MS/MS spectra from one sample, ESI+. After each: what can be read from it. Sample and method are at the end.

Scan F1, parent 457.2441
[(61.927 3); (74.097 12) [C4H12N+]; (86.097 25) [C5H12N+]; (130.065 58) [C9H8N+]; (142.066 4) [C10H8N+]; (170.060 15) [C11H8NO+]; (185.071 35) [C11H9N2O+]; (198.128 27) [C14H16N+]; (210.128 3); (282.182 5) [C14H24N3O3+]; (298.155 100) [C17H20N3O2+]; (303.345 6); (326.151 22) [C18H20N3O3+]; (412.239 4)]
Ion C24H33N4O5+, likely [M+H]+ of C24H32N4O5; structure open. Likely class: Carboxylic acids and derivatives. Elutes at 4.3 min.

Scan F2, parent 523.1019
[(197.061 3) [C13H9O2+]; (213.055 6) [C13H9O3+]; (218.986 12); (225.054 11) [C14H9O3+]; (229.049 3) [C13H9O4+]; (239.070 5); (241.049 12); (253.049 27) [C15H9O4+]; (254.057 4) [C15H10O4+•]; (255.068 3); (269.044 33) [C15H9O5+]; (270.052 5) [C15H10O5+•]; (285.039 2) [C15H9O6+]; (303.317 2); (353.797 2); (523.102 100) [C30H19O9+ (precursor)]]
Ion C30H19O9+, likely [M+H]+ of C30H18O9; structure open. Elutes at 4.8 min.
Chance of each structure for C30H18O9 [M+H]+: O=c1c(-c2ccc(O)c(Oc3ccc(-c4coc5cc(O)cc(O)c5c4=O)cc3)c2)coc2cc(O)ccc12, p=0.10; O=c1c(-c2ccc(Oc3cc(-c4coc5cc(O)cc(O)c5c4=O)ccc3O)cc2)coc2cc(O)ccc12, p=0.09; not listed, p=0.81

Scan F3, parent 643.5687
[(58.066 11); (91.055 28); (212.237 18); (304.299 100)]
No confident match or formula. Elutes at 4.8 min.

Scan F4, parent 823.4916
[(70.066 15) [C4H8N+]; (85.076 100) [C4H9N2+]; (90.055 18) [C3H8NO2+]; (102.092 6) [C5H12NO+]; (111.055 5) [C5H7N2O+]; (113.071 10) [C5H9N2O+]; (115.087 8) [C5H11N2O+]; (125.071 6) [C6H9N2O+]; (129.066 11) [C5H9N2O2+]; (139.123 14) [C8H15N2+]; (141.066 16) [C6H9N2O2+]; (142.097 5) [C6H12N3O+]; (161.092 27) [C6H13N2O3+]; (170.093 9) [C7H12N3O2+]; (179.118 5) [C10H15N2O+]; (197.140 6) [C9H17N4O+]; (225.135 5) [C10H17N4O2+]; (242.149 10); (282.156 8) [C12H20N5O3+]; (303.333 9); (336.254 5) [C20H34NO3+]; (364.249 9) [C21H34NO4+]; (422.265 5) [C22H36N3O5+]; (442.239 15); (448.316 9); (476.313 8) [C26H42N3O5+]; (494.324 6); (805.480 7)]
Ion C39H67N8O11+, likely [M+H]+ of C39H66N8O11; structure open. Elutes at 5.1 min.

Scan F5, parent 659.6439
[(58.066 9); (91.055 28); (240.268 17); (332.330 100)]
Unassigned. Elutes at 5.4 min.

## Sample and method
Organism or sample type: Streptomyces sp.
Instrument: Q Exactive HF
Method: high mass range acquisition
Dataset: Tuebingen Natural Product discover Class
Tags: Natural compounds, Streptomyces
Accession: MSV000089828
